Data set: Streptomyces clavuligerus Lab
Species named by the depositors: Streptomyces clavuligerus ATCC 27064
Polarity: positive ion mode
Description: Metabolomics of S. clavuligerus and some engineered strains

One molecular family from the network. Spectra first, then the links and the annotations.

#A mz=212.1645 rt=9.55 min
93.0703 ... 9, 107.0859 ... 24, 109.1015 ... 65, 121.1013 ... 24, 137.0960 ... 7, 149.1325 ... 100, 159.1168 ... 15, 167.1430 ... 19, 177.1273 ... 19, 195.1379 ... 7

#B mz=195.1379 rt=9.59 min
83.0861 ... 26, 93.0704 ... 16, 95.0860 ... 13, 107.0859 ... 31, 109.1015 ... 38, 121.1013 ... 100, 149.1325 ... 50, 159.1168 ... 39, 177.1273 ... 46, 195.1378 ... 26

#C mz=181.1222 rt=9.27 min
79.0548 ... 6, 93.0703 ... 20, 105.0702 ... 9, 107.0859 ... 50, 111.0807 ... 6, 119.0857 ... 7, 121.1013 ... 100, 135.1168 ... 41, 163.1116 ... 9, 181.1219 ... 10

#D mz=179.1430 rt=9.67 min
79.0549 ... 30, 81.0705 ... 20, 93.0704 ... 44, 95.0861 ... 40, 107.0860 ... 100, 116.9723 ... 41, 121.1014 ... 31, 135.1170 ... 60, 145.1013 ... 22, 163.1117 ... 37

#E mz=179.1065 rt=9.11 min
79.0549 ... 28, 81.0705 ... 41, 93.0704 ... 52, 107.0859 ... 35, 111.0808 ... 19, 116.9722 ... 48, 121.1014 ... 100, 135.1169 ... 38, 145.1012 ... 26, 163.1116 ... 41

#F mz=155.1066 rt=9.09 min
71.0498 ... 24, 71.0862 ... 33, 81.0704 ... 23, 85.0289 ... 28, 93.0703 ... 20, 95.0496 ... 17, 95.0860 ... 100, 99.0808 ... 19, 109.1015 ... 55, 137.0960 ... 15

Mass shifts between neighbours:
C to B: +14.0157, +CH2
E to C: +2.0157, +H2
D to C: +1.9792, +O -CH2
F to C: +26.0156, +C2H2
B to A: +17.0266, +H3N

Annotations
C: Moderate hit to Dihydroactinidiolide, O1C(=O)C=C2C(C)(C)CCCC12C; C11H16O2 as [M+H]+. The formula is firmer than the structure.
B: Peaks explained: 149.1325 C11H17+, 121.1013 C9H13+. Ion formula C12H19O2+; adduct and structure open.
E: Ion formula C11H15O2+; adduct and structure open.
D: Ion formula C12H19O+; adduct and structure open.
F: Likely formula C9H14O2 ([M+H]+, ion C9H15O2+).
A: Ion formula C12H22NO2+; adduct and structure open.
